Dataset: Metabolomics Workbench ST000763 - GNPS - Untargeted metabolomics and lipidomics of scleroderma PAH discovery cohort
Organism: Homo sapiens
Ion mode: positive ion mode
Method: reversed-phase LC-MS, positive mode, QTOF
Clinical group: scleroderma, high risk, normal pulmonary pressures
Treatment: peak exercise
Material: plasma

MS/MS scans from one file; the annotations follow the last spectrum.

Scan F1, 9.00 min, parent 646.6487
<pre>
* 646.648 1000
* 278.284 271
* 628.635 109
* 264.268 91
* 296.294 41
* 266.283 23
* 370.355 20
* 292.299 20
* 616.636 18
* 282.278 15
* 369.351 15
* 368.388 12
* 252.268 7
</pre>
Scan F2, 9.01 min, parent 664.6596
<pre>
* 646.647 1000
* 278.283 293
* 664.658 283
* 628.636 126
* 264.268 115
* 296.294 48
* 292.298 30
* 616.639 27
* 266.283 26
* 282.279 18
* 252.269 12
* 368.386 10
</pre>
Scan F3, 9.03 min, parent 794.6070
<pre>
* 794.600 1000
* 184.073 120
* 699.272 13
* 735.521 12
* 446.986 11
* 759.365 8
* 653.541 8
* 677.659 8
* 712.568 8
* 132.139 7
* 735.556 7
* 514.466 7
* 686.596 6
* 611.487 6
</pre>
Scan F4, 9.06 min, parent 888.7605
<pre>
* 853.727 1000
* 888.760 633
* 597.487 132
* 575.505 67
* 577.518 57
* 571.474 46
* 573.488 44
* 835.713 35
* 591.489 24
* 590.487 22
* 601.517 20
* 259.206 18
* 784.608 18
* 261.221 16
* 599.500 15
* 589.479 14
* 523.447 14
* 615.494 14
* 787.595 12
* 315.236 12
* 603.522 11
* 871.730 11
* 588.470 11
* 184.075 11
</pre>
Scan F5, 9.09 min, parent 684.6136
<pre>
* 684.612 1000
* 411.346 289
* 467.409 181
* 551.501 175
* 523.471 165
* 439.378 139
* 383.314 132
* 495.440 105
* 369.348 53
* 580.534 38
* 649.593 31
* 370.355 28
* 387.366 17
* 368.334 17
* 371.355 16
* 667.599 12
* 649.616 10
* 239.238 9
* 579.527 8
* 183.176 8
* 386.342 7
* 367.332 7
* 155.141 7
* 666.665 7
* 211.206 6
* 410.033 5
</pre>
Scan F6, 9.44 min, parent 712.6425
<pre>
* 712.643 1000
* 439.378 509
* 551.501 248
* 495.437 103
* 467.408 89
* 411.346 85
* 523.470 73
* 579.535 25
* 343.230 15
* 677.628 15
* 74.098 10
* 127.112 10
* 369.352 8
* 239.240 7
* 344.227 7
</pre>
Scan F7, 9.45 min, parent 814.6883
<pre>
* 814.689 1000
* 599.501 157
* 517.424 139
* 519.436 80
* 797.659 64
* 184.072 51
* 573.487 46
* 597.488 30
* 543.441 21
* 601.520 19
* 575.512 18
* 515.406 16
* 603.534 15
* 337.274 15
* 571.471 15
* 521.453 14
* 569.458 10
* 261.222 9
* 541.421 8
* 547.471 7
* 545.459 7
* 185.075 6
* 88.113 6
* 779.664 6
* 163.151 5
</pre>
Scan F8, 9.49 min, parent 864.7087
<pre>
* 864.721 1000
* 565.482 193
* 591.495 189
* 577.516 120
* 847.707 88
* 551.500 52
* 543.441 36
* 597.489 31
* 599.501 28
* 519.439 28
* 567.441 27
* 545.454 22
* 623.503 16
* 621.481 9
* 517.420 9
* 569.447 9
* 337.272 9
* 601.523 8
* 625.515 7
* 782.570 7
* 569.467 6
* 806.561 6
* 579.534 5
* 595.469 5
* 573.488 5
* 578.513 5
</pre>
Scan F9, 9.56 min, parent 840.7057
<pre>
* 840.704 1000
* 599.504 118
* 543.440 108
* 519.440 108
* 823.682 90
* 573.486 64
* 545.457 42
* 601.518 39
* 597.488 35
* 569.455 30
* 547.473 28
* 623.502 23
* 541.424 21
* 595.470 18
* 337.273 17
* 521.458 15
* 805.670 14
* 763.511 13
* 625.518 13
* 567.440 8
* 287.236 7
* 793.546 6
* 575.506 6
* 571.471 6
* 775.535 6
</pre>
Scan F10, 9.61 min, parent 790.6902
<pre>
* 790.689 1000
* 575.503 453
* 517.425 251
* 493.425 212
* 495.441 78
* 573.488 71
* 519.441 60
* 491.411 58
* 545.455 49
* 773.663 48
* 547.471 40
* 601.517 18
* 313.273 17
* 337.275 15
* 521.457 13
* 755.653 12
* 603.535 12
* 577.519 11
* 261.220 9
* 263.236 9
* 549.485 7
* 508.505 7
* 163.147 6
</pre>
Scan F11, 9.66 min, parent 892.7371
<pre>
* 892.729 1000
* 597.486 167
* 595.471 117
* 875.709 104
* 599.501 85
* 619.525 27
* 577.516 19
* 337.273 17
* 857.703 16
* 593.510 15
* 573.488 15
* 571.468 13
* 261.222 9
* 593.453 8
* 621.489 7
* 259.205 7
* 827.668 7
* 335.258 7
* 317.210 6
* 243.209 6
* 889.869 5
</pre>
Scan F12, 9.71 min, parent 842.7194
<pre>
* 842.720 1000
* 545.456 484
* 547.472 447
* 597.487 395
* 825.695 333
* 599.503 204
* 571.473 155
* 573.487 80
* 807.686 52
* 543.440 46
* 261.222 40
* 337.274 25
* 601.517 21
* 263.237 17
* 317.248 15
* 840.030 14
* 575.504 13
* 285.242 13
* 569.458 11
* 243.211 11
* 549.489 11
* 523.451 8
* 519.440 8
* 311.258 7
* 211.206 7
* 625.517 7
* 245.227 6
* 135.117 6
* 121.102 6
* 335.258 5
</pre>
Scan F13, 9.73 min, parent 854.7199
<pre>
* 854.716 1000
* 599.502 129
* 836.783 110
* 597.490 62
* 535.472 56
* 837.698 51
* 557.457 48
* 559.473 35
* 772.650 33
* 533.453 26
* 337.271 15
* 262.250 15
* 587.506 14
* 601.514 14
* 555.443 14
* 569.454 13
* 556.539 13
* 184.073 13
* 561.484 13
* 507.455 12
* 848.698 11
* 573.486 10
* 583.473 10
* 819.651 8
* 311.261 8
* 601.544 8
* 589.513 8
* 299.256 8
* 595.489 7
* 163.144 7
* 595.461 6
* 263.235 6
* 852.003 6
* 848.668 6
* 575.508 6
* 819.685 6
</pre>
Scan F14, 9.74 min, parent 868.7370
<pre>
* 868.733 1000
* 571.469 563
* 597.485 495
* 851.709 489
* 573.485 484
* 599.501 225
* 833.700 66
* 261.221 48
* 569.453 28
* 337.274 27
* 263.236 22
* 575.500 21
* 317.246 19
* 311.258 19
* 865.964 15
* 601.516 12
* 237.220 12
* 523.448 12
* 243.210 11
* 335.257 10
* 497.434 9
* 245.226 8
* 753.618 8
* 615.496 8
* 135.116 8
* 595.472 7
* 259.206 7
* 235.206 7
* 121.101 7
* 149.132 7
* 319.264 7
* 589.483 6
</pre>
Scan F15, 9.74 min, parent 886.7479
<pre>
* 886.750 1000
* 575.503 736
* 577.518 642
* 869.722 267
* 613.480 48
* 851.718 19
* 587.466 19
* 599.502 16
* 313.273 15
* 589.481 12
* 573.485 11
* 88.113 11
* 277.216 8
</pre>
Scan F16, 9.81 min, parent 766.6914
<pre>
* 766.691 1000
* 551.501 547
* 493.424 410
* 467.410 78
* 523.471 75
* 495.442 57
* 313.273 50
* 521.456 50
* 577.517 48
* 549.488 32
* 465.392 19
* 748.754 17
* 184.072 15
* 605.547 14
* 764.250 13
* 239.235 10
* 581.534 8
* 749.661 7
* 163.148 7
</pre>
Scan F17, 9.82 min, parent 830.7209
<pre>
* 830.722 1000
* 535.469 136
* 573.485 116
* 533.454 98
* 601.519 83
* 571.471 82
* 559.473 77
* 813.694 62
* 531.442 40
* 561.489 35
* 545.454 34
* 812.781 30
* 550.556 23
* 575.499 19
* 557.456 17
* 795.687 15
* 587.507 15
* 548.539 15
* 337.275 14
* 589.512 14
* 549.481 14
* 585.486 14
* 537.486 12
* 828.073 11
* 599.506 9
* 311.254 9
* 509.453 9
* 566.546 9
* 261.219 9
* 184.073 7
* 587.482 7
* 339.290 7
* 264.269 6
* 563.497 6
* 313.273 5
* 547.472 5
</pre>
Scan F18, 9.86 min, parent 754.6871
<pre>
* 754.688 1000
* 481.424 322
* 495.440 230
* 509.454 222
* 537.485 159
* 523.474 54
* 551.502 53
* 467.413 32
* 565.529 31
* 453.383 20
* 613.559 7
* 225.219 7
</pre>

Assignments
F1 (646.6487): Composition C43H84NO2+; not identified further. Likely class: Sphingolipids.
Assigned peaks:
- 264.268 = C18H34N+
- 266.283 = C18H36N+
- 278.284 = C19H36N+
- 282.278 = C18H36NO+
- 292.299 = C20H38N+
- 296.294 = C19H38NO+
- 368.388 = C24H50NO+
- 646.648 = precursor
F2 (664.6596): Likely formula C43H85NO3 ([M+H]+, ion C43H86NO3+). Likely class: Sphingolipids.
Assigned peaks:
- 264.268 = C18H34N+
- 278.283 = C19H36N+
- 296.294 = C19H38NO+
- 646.647 = C43H84NO2+
- 664.658 = precursor
F3 (794.6070): [M+H]+ of PC O-38:5, C46H84NO7P (rule-based lipid annotation).
Assigned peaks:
- 132.139 = C7H18NO+
- 184.073 = C5H15NO4P+
- 712.568 = C41H79NO6P+
- 794.600 = precursor
F4 (888.7605): Likely formula C55H98O7 ([M+NH4]+, ion C55H102NO7+). Likely class: Glycerolipids.
Assigned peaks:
- 571.474 = C37H63O4+
- 573.488 = C37H65O4+
- 575.505 = C37H67O4+
- 577.518 = C37H69O4+
- 853.727 = C55H97O6+
- 888.760 = precursor
F5 (684.6136): Level 3: TG 38:0 | C41H78O6 | [M+NH4]+.
Assigned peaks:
- 411.346 = C25H47O4+
- 439.378 = C27H51O4+
- 467.409 = C29H55O4+
- 495.440 = C31H59O4+
- 523.471 = C33H63O4+
- 551.501 = C35H67O4+
- 684.612 = precursor
F6 (712.6425): Level 3: TG 40:0 | C43H82O6 | [M+NH4]+.
Assigned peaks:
- 411.346 = C25H47O4+
- 439.378 = C27H51O4+
- 467.408 = C29H55O4+
- 523.470 = C33H63O4+
- 551.501 = C35H67O4+
- 579.535 = C37H71O4+
- 712.643 = precursor
F7 (814.6883): triacylglycerol; TG 48:5; C51H88O6; [M+NH4]+.
Assigned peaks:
- 261.222 = C18H29O+
- 337.274 = C21H37O3+
- 517.424 = C33H57O4+
- 543.441 = C35H59O4+
- 545.459 = C35H61O4+
- 547.471 = C35H63O4+
- 569.458 = C37H61O4+
- 571.471 = C37H63O4+
- 573.487 = C37H65O4+
- 597.488 = C39H65O4+
- 599.501 = C39H67O4+
- 601.520 = C39H69O4+
- 603.534 = C39H71O4+
- 814.689 = precursor
F8 (864.7087): Composition C55H94NO6+; not identified further. Likely class: Glycerolipids.
Assigned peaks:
- 519.439 = C33H59O4+
- 543.441 = C35H59O4+
- 565.482 = C35H65O5+
- 567.441 = C37H59O4+
- 597.489 = C39H65O4+
- 599.501 = C39H67O4+
- 623.503 = C41H67O4+
- 847.707 = C55H93NO5+•
F9 (840.7057): Level 3: TG 50:6 | C53H90O6 | [M+NH4]+.
Assigned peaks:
- 287.236 = C20H31O+
- 337.273 = C21H37O3+
- 519.440 = C33H59O4+
- 521.458 = C33H61O4+
- 541.424 = C35H57O4+
- 543.440 = C35H59O4+
- 545.457 = C35H61O4+
- 547.473 = C35H63O4+
- 567.440 = C37H59O4+
- 569.455 = C37H61O4+
- 571.471 = C37H63O4+
- 573.486 = C37H65O4+
- 575.506 = C37H67O4+
- 595.470 = C39H63O4+
- 597.488 = C39H65O4+
- 599.504 = C39H67O4+
- 601.518 = C39H69O4+
- 623.502 = C41H67O4+
- 625.518 = C41H69O4+
- 805.670 = C53H89O5+
- 823.682 = C53H91O6+
- 840.704 = precursor
F10 (790.6902): Lipid: TG 46:3 (C49H88O6, [M+NH4]+).
Assigned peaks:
- 491.411 = C31H55O4+
- 493.425 = C31H57O4+
- 495.441 = C31H59O4+
- 517.425 = C33H57O4+
- 519.441 = C33H59O4+
- 545.455 = C35H61O4+
- 547.471 = C35H63O4+
- 573.488 = C37H65O4+
- 575.503 = C37H67O4+
- 773.663 = C49H89O6+
- 790.689 = precursor
F11 (892.7371): triacylglycerol; TG 54:8; C57H94O6; [M+NH4]+.
Assigned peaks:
- 259.205 = C18H27O+
- 261.222 = C18H29O+
- 337.273 = C21H37O3+
- 573.488 = C37H65O4+
- 577.516 = C37H69O4+
- 595.471 = C39H63O4+
- 597.486 = C39H65O4+
- 621.489 = C41H65O4+
- 857.703 = C57H93O5+
- 875.709 = C57H95O6+
- 892.729 = precursor
F12 (842.7194): triacylglycerol; TG 50:5; C53H92O6; [M+NH4]+.
Assigned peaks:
- 261.222 = C18H29O+
- 337.274 = C21H37O3+
- 543.440 = C35H59O4+
- 545.456 = C35H61O4+
- 547.472 = C35H63O4+
- 571.473 = C37H63O4+
- 573.487 = C37H65O4+
- 597.487 = C39H65O4+
- 599.503 = C39H67O4+
- 601.517 = C39H69O4+
- 807.686 = C53H91O5+
- 825.695 = C53H93O6+
- 842.720 = precursor
F13 (854.7199): Level 3: TG 51:6 | C54H92O6 | [M+NH4]+. Only the total of carbons and double bonds is known.
Assigned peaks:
- 507.455 = C36H59O+
- 535.472 = C34H63O4+
- 555.443 = C36H59O4+
- 557.457 = C36H61O4+
- 559.473 = C36H63O4+
- 569.454 = C37H61O4+
- 573.486 = C37H65O4+
- 583.473 = C38H63O4+
- 587.506 = C38H67O4+
- 597.490 = C39H65O4+
- 599.502 = C39H67O4+
- 819.685 = C54H91O5+
- 837.698 = C54H93O6+
- 854.716 = precursor
F14 (868.7370): triacylglycerol; TG 52:6; C55H94O6; [M+NH4]+.
Assigned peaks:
- 261.221 = C18H29O+
- 337.274 = C21H37O3+
- 597.485 = C39H65O4+
- 599.501 = C39H67O4+
- 833.700 = C55H93O5+
- 851.709 = C55H95O6+
- 868.733 = precursor
F15 (886.7479): Best ion formula, uncertain: C55H100NO7+.
Assigned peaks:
- 575.503 = C37H67O4+
- 577.518 = C37H69O4+
- 613.480 = C39H65O5+
- 869.722 = C55H97O7+
- 886.750 = precursor
F16 (766.6914): Lipid: TG 44:1 (C47H88O6, [M+NH4]+).
Assigned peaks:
- 313.273 = C19H37O3+
- 467.410 = C29H55O4+
- 493.424 = C31H57O4+
- 495.442 = C31H59O4+
- 521.456 = C33H61O4+
- 523.471 = C33H63O4+
- 549.488 = C35H65O4+
- 577.517 = C37H69O4+
- 766.691 = precursor
F17 (830.7209): Lipid: TG 49:4 (C52H92O6, [M+NH4]+).
Assigned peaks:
- 264.269 = C18H34N+
- 313.273 = C19H37O3+
- 337.275 = C21H37O3+
- 339.290 = C21H39O3+
- 531.442 = C34H59O4+
- 537.486 = C34H65O4+
- 545.454 = C35H61O4+
- 548.539 = C36H70NO2+
- 550.556 = C36H72NO2+
- 557.456 = C36H61O4+
- 559.473 = C36H63O4+
- 561.489 = C36H65O4+
- 571.471 = C37H63O4+
- 585.486 = C38H65O4+
- 587.507 = C38H67O4+
- 599.506 = C39H67O4+
- 601.519 = C39H69O4+
- 795.687 = C52H91O5+
- 813.694 = C52H93O6+
- 830.722 = precursor
F18 (754.6871): [M+NH4]+ of TG 43:0, C46H88O6 (rule-based lipid annotation).
Assigned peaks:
- 481.424 = C30H57O4+
- 495.440 = C31H59O4+
- 509.454 = C32H61O4+
- 523.474 = C33H63O4+
- 551.502 = C35H67O4+
- 754.688 = precursor
